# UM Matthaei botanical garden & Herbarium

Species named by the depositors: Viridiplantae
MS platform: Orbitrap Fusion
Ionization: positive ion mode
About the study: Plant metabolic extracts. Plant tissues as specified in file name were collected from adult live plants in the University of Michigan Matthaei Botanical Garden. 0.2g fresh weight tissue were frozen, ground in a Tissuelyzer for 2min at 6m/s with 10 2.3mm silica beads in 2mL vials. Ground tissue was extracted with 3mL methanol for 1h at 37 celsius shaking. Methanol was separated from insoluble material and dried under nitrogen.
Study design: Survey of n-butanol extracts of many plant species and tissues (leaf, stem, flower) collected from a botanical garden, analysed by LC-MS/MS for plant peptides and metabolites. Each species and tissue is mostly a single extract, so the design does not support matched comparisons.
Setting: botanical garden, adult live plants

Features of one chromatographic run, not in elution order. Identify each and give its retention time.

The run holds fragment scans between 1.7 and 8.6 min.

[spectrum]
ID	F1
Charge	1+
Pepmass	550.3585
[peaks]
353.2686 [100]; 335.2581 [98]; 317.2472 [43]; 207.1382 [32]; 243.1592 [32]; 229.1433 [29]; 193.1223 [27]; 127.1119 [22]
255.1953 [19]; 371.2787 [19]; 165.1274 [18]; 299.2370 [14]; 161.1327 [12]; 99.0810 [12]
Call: C27H52NO10+; most likely C27H48O10 as [M+NH4]+. No structure assigned. Confidence 0.98. Retention time: 358 s.

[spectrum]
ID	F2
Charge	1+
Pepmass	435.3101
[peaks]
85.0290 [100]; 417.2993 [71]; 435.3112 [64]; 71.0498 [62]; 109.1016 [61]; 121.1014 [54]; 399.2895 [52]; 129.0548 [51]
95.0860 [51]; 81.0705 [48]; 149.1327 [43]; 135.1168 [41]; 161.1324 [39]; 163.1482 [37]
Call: Ion formula C26H43O5+; adduct and structure open. Confidence 0.98. Retention time: 347 s.

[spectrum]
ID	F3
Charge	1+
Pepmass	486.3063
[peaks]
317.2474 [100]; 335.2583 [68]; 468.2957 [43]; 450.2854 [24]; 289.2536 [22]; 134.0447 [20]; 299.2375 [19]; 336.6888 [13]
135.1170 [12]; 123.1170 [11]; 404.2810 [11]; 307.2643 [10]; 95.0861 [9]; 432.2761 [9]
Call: Ion formula C25H44NO8+; adduct and structure open. Confidence 0.94. Retention time: 400 s.

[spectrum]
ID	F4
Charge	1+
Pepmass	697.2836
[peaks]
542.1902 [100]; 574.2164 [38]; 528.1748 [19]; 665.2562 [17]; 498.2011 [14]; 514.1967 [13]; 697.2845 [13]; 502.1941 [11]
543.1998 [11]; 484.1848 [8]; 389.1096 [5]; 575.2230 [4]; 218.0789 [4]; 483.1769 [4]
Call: C36H42N4NaO9+; most likely C36H42N4O9 as [M+Na]+. No structure assigned. Confidence 0.96. Retention time: 364 s.

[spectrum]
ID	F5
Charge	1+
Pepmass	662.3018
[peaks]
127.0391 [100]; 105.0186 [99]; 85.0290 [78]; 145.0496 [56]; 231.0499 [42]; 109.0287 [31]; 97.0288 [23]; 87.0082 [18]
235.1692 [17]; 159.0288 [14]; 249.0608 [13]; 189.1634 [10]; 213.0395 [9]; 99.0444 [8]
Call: C30H48NO15+; most likely C30H44O15 as [M+NH4]+. No structure assigned. Confidence 0.97. Retention time: 388 s.

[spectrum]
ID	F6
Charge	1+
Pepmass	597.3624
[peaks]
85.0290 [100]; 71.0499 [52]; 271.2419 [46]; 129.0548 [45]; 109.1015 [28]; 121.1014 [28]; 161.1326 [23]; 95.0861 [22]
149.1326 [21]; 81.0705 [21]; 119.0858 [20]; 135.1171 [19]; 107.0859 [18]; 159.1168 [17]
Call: Ion formula C32H53O10+; adduct and structure open. Confidence 1.00. Retention time: 347 s.

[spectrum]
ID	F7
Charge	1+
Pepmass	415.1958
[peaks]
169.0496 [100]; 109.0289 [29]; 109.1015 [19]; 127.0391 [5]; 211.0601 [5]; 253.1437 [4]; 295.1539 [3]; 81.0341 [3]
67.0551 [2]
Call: Ion formula C20H31O9+; adduct and structure open. Confidence 0.99. Retention time: 406 s.

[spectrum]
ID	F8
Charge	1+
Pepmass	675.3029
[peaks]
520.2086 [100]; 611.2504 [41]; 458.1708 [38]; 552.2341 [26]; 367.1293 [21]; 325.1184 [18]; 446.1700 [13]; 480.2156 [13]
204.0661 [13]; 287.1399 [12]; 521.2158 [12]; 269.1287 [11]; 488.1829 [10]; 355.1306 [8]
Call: C36H43N4O9+; most likely C36H42N4O9 as [M+H]+. No structure assigned. Confidence 0.98. Retention time: 364 s.

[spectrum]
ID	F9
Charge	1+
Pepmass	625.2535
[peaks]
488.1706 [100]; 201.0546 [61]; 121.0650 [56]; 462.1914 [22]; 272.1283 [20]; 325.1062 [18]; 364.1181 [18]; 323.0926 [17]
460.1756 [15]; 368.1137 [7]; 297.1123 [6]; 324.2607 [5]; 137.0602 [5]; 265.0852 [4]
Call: C36H37N2O8+; most likely C36H36N2O8 as [M+H]+. No structure assigned. Confidence 0.98. Retention time: 355 s.
Structure candidates for C36H36N2O8 [M+H]+, most likely first: Cannabisin D, COc1cc(C2c3cc(O)c(OC)cc3C=C(C(=O)NCCc3ccc(O)cc3)C2C(=O)NCCc2ccc(O)cc2)ccc1O 0.10 | Grossamide or its isomer, COc1cc(C2Oc3c(OC)cc(C=CC(=O)NCCc4ccc(O)cc4)cc3C2C(=O)NCCc2ccc(O)cc2)ccc1O 0.09 | Heliotropamide, COc1cc(C=C2C(=O)N(CCc3ccc(O)cc3)C(c3ccc(O)c(OC)c3)C2C(=O)NCCc2ccc(O)cc2)ccc1O 0.05 | COc1cc(C=C(C(=O)NCCc2ccc(O)cc2)C(=Cc2ccc(O)c(OC)c2)C(=O)NCCc2ccc(O)cc2)ccc1O 0.05 | COc1cc(C2c3cc(O)c(OC)cc3C(=CC(=O)NCCc3ccc(O)cc3)C2C(=O)NCCc2ccc(O)cc2)ccc1O 0.05 | something else 0.66

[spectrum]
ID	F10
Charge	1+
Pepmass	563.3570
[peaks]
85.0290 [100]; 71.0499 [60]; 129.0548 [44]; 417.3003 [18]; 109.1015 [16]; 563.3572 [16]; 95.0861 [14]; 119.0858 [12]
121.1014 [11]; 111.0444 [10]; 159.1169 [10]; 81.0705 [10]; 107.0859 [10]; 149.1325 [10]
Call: Ion formula C32H51O8+; adduct and structure open. Confidence 0.97. Retention time: 346 s.

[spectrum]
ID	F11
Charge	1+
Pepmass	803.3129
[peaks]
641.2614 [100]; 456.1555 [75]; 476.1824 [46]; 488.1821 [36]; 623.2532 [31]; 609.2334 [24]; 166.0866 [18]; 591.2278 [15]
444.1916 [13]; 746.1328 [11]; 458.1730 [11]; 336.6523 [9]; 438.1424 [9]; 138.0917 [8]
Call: C41H47N4O13+; most likely C41H46N4O13 as [M+H]+. No structure assigned. Confidence 0.98. Retention time: 390 s.

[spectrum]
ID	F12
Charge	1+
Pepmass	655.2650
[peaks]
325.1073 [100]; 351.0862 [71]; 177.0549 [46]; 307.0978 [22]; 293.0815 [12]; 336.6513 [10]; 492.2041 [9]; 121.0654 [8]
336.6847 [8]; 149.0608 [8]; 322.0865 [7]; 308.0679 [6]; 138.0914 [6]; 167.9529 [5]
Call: C37H39N2O9+; most likely C37H38N2O9 as [M+H]+. No structure assigned. Likely class: 2-arylbenzofuran flavonoids. Confidence 0.98. Retention time: 397 s.

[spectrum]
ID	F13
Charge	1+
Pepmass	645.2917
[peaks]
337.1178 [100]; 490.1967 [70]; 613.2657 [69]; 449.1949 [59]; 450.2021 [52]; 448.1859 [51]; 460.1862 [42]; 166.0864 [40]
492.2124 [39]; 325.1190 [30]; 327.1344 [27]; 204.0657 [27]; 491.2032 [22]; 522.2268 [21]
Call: C35H41N4O8+; most likely C35H40N4O8 as [M+H]+. No structure assigned. Confidence 0.95. Retention time: 378 s.
Structure candidates for C35H40N4O8 [M+H]+, most likely first: C=CC1=C(C)C(Cc2[nH]c(C3c4[nH]c(Cc5[nH]c(C=O)c(C)c5CCO)c(C)c4C(=O)C3C(=O)OC)c(CCC(=O)O)c2C)NC1=O 0.30 | something else 0.70

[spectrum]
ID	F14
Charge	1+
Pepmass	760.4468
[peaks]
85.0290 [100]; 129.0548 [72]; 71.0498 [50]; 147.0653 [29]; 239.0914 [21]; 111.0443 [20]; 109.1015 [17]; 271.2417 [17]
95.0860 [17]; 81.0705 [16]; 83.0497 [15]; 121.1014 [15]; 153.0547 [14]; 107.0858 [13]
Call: C38H66NO14+; most likely C38H62O14 as [M+NH4]+. No structure assigned. Confidence 1.00. Retention time: 346 s.

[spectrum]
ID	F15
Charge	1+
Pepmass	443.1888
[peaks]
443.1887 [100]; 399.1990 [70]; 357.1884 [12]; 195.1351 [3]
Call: C19H32NaO10+; most likely C19H32O10 as [M+Na]+. No structure assigned. Confidence 0.98. Retention time: 349 s.

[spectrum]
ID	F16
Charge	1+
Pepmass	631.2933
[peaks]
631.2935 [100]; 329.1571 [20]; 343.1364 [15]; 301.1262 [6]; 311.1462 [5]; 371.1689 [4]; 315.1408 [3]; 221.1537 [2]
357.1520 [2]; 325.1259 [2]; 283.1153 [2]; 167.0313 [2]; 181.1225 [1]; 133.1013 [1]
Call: C28H48NaO14+; most likely C28H48O14 as [M+Na]+. No structure assigned. Confidence 0.94. Retention time: 440 s.

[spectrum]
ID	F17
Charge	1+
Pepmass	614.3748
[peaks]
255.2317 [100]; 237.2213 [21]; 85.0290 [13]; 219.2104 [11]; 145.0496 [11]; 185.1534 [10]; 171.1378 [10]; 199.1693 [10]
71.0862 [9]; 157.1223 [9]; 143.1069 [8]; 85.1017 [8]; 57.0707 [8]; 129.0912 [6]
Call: C28H56NO13+; most likely C28H52O13 as [M+NH4]+. No structure assigned. Confidence 0.99. Retention time: 356 s.

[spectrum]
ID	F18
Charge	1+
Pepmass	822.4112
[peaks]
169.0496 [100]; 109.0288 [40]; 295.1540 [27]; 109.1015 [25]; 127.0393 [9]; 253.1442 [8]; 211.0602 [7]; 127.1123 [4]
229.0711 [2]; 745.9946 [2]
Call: C38H64NO18+; most likely C38H60O18 as [M+NH4]+. No structure assigned. Confidence 0.93. Retention time: 380 s.

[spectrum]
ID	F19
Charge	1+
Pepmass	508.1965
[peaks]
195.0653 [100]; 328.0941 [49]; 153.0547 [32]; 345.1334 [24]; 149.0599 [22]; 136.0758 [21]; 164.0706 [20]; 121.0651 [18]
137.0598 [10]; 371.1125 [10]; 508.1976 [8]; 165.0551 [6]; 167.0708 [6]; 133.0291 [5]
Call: Best ion formula, uncertain: C28H30NO8+. Confidence 0.71. Retention time: 391 s.

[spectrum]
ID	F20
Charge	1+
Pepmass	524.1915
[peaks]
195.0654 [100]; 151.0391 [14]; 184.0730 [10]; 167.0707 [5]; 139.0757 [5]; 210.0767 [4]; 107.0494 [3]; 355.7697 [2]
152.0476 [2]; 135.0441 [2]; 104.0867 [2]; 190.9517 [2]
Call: Best ion formula, uncertain: C28H30NO9+. Another ion of the same compound would help confirm this. Confidence 0.68. Retention time: 398 s.

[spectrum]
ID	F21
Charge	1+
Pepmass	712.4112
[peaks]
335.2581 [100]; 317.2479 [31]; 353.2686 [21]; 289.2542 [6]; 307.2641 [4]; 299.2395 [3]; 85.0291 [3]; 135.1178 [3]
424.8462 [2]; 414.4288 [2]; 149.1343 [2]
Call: C33H62NO15+; most likely C33H58O15 as [M+NH4]+. No structure assigned. Confidence 0.91. Retention time: 352 s.
Structure candidates for C33H58O15 [M+NH4]+, most likely first: CC(CCCCCCCCCCCCCC1OC(=O)C(C)C1C(=O)OC1OC(CO)C(O)C(O)C1O)OC1OC(CO)C(O)C(O)C1O 0.14 | something else 0.86

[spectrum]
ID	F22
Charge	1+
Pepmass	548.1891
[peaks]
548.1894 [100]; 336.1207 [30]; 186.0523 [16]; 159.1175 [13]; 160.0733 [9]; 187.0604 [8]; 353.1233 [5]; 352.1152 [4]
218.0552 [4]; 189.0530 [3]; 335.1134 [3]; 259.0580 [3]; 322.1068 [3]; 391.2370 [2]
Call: C28H31NNaO9+; most likely C28H31NO9 as [M+Na]+. No structure assigned. Confidence 0.96. Retention time: 356 s.

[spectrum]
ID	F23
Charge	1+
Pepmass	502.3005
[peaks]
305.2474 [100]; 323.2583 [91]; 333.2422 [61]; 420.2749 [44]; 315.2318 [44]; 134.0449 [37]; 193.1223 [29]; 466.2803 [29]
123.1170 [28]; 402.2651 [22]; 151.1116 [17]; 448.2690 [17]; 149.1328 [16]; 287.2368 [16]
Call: C25H44NO9+; most likely C25H43NO9 as [M+H]+. No structure assigned. Confidence 0.84. Retention time: 354 s.

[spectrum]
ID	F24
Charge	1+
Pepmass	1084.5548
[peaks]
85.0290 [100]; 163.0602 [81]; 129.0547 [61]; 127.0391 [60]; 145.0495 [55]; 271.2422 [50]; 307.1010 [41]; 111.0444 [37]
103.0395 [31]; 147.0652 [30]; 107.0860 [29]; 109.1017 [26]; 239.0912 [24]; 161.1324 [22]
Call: Level 3: related to the [M+NH4]+ ion of Capsianoside ii, C=CC(C)(CCC=C(C)CCC=C(C)CCC=C(C)COC1OC(C)C(O)C(OC2OC(COC3OC(C)C(O)C(O)C3O)C(O)C(O)C2O)C1O)OC1OC(CO)C(O)C(O)C1OC1OC(CO)C(O)C(O)C1O, with -H2O (-18.0106 Da). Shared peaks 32, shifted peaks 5. That gives C50H86NO24+. The scaffold is a hypothesis. Retention time: 353 s.

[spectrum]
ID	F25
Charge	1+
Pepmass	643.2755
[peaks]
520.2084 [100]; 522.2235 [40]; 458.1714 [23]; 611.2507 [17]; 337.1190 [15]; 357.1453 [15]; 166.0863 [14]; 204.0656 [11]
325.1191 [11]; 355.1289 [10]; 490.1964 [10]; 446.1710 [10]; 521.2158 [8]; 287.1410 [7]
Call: C35H39N4O8+; most likely C35H38N4O8 as [M+H]+. No structure assigned. Confidence 0.98. Retention time: 363 s.
Structure candidates for C35H38N4O8 [M+H]+, most likely first: Ep-PxB-6, C=CC1=C(C)C(=Cc2[nH]c(C3c4[nH]c(Cc5[nH]c(C=O)c(C)c5CCO)c(C)c4C(=O)C3C(=O)OC)c(CCC(=O)O)c2C)NC1=O 0.20 | something else 0.80

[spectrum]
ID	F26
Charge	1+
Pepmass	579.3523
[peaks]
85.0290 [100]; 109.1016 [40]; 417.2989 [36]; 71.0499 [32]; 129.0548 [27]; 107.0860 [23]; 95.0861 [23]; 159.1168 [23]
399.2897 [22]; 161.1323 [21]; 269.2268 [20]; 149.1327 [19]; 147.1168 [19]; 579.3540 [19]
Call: Ion formula C32H51O9+; adduct and structure open. Confidence 0.98. Retention time: 347 s.
